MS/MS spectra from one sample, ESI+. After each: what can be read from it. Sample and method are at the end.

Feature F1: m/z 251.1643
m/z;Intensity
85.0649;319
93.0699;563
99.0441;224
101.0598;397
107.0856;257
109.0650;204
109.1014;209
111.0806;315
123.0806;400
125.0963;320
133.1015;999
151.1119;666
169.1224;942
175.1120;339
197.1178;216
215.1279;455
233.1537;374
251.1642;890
The ion is C15H23O3+. RT 178 s.
Fragment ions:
- 85.0649: C5H9O+
- 93.0699: C7H9+
- 99.0441: C5H7O2+
- 101.0598: C5H9O2+
- 107.0856: C8H11+
- 109.0650: C7H9O+
- 109.1014: C8H13+
- 111.0806: C7H11O+
- 123.0806: C8H11O+
- 125.0963: C8H13O+
- 133.1015: C10H13+
- 151.1119: C10H15O+
- 169.1224: C10H17O2+
- 175.1120: C12H15O+
- 197.1178: C11H17O3+
- 233.1537: C15H21O2+
- 251.1642: precursor

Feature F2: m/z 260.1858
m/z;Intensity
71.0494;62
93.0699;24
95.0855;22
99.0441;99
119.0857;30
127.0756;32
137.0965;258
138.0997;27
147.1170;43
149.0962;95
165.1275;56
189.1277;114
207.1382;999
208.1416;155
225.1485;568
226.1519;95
Ion C13H26NO4+, likely [M+NH4]+ of C13H22O4; structure open. RT 178 s.
Fragment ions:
- 71.0494: C4H7O+
- 99.0441: C5H7O2+
- 137.0965: C9H13O+
- 147.1170: C11H15+
- 149.0962: C10H13O+
- 165.1275: C11H17O+
- 189.1277: C13H17O+
- 207.1382: C13H19O2+
- 225.1485: C13H21O3+

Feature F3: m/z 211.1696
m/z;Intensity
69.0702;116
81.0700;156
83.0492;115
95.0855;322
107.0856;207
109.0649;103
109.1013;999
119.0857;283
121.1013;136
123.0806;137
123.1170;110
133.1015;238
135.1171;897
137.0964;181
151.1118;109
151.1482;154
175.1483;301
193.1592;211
The ion is C13H23O2+. RT 179 s.
Fragment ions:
- 69.0702: C5H9+
- 81.0700: C6H9+
- 83.0492: C5H7O+
- 95.0855: C7H11+
- 107.0856: C8H11+
- 109.0649: C7H9O+
- 109.1013: C8H13+
- 121.1013: C9H13+
- 123.0806: C8H11O+
- 123.1170: C9H15+
- 133.1015: C10H13+
- 135.1171: C10H15+
- 137.0964: C9H13O+
- 151.1118: C10H15O+
- 151.1482: C11H19+
- 175.1483: C13H19+
- 193.1592: C13H21O+

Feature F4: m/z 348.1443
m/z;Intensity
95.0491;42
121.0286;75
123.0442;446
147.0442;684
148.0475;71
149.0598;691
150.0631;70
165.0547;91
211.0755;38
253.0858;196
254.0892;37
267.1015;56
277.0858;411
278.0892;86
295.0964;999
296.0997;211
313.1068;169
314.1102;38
Ion C18H22NO6+, likely [M+NH4]+ of C18H18O6; structure open. RT 180 s.
Chance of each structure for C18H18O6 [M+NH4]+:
- 12% O=C(O)CC(c1cccc(O)c1)C(CC(=O)O)c1cccc(O)c1 (in silico)
- 4% O=C(O)CCc1ccc(Oc2cc(CCC(=O)O)ccc2O)cc1
- 84% not listed
Fragment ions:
- 95.0491: C6H7O+
- 121.0286: C7H5O2+
- 123.0442: C7H7O2+
- 147.0442: C9H7O2+
- 149.0598: C9H9O2+
- 165.0547: C9H9O3+
- 253.0858: C16H13O3+
- 267.1015: C17H15O3+
- 277.0858: C18H13O3+
- 295.0964: C18H15O4+
- 313.1068: C18H17O5+

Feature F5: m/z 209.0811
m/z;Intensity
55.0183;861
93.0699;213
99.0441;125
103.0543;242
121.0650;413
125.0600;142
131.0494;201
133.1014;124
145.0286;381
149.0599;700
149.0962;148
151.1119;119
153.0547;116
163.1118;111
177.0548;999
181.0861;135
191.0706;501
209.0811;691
C11H12O4, [M+H]+: Sinapaldehyde or an isomer (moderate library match). COc1cc(C=CC=O)cc(OC)c1O. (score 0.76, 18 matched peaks). RT 182 s.
Fragment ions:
- 55.0183: C3H3O+
- 93.0699: C7H9+
- 103.0543: C8H7+
- 121.0650: C8H9O+
- 131.0494: C9H7O+
- 145.0286: C9H5O2+
- 149.0599: C9H9O2+
- 153.0547: C8H9O3+
- 177.0548: C10H9O3+
- 191.0706: C11H11O3+
- 209.0811: precursor

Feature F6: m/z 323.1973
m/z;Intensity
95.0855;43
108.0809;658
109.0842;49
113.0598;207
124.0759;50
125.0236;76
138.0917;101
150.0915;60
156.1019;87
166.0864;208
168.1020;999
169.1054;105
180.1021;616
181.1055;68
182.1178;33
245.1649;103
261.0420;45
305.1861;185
Best ion formula, uncertain: C17H27N2O4+. RT 183 s.
Fragment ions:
- 95.0855: C7H11+
- 108.0809: C7H10N+
- 113.0598: C6H9O2+
- 124.0759: C7H10NO+
- 125.0236: C6H5O3+
- 138.0917: C8H12NO+
- 150.0915: C9H12NO+
- 156.1019: C8H14NO2+
- 166.0864: C9H12NO2+
- 168.1020: C9H14NO2+
- 180.1021: C10H14NO2+
- 245.1649: C15H21N2O+
- 305.1861: C17H25N2O3+

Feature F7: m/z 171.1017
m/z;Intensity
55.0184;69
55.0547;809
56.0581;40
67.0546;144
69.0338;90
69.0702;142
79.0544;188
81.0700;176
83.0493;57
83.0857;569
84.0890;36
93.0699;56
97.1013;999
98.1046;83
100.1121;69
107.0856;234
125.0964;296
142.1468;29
The ion is C9H15O3+. RT 183 s.
Fragment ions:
- 55.0184: C3H3O+
- 55.0547: C4H7+
- 67.0546: C5H7+
- 69.0338: C4H5O+
- 69.0702: C5H9+
- 79.0544: C6H7+
- 81.0700: C6H9+
- 83.0493: C5H7O+
- 83.0857: C6H11+
- 93.0699: C7H9+
- 97.1013: C7H13+
- 107.0856: C8H11+
- 125.0964: C8H13O+

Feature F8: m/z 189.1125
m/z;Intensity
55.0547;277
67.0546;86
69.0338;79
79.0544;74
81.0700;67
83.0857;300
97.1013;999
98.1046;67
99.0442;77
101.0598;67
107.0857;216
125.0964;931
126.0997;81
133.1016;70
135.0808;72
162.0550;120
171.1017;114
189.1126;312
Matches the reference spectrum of Azelaic acid. Formula C9H16O4, ion [M+H]+, structure O=C(O)CCCCCCCC(=O)O. Lipid shorthand: FA 9:1;O2. RT 184 s.
Fragment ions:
- 55.0547: C4H7+
- 67.0546: C5H7+
- 69.0338: C4H5O+
- 79.0544: C6H7+
- 81.0700: C6H9+
- 83.0857: C6H11+
- 97.1013: C7H13+
- 107.0857: C8H11+
- 125.0964: C8H13O+
- 135.0808: C9H11O+
- 171.1017: C9H15O3+
- 189.1126: precursor

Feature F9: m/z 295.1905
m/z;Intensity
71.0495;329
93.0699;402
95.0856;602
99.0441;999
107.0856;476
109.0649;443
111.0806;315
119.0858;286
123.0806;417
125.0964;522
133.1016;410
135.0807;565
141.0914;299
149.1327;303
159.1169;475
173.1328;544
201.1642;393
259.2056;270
Ion C17H27O4+, likely [M+H]+ of C17H26O4; structure open. RT 185 s.
Fragment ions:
- 71.0495: C4H7O+
- 93.0699: C7H9+
- 95.0856: C7H11+
- 99.0441: C5H7O2+
- 107.0856: C8H11+
- 109.0649: C7H9O+
- 111.0806: C7H11O+
- 119.0858: C9H11+
- 123.0806: C8H11O+
- 125.0964: C8H13O+
- 133.1016: C10H13+
- 135.0807: C9H11O+
- 141.0914: C8H13O2+
- 149.1327: C11H17+
- 159.1169: C12H15+
- 173.1328: C13H17+
- 201.1642: C15H21+

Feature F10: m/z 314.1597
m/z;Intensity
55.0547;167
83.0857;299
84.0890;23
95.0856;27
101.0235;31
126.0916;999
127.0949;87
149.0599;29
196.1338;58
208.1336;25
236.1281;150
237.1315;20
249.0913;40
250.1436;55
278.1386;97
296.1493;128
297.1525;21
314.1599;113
The ion is C15H24NO6+. RT 185 s.
Fragment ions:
- 55.0547: C4H7+
- 83.0857: C6H11+
- 126.0916: C7H12NO+
- 196.1338: C11H18NO2+
- 236.1281: C13H18NO3+
- 250.1436: C14H20NO3+
- 278.1386: C15H20NO4+
- 296.1493: C15H22NO5+
- 314.1599: precursor

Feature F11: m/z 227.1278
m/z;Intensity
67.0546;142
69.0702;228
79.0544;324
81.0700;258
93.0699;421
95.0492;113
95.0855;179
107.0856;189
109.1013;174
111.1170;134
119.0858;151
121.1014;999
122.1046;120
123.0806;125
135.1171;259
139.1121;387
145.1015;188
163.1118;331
The ion is C12H19O4+. RT 188 s.
Fragment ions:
- 67.0546: C5H7+
- 69.0702: C5H9+
- 79.0544: C6H7+
- 81.0700: C6H9+
- 93.0699: C7H9+
- 95.0492: C6H7O+
- 95.0855: C7H11+
- 107.0856: C8H11+
- 109.1013: C8H13+
- 111.1170: C8H15+
- 119.0858: C9H11+
- 121.1014: C9H13+
- 123.0806: C8H11O+
- 135.1171: C10H15+
- 139.1121: C9H15O+
- 145.1015: C11H13+
- 163.1118: C11H15O+

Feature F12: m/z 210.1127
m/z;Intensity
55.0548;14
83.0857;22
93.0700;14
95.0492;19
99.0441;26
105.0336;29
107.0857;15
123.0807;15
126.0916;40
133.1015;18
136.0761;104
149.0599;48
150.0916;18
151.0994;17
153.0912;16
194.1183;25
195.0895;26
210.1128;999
The ion is C11H16NO3+. RT 188 s.
Fragment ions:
- 55.0548: C4H7+
- 83.0857: C6H11+
- 93.0700: C7H9+
- 95.0492: C6H7O+
- 99.0441: C5H7O2+
- 105.0336: C7H5O+
- 107.0857: C8H11+
- 123.0807: C8H11O+
- 126.0916: C7H12NO+
- 133.1015: C10H13+
- 136.0761: C8H10NO+
- 149.0599: C9H9O2+
- 150.0916: C9H12NO+
- 151.0994: C9H13NO+•
- 153.0912: C9H13O2+
- 195.0895: C10H13NO3+•
- 210.1128: precursor

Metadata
Sample origin: Homo sapiens
Acquired on: Q Exactive
Study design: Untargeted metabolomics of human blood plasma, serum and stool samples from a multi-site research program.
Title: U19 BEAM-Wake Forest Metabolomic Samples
Tags: Serum, Plasma, Fecal
Accession: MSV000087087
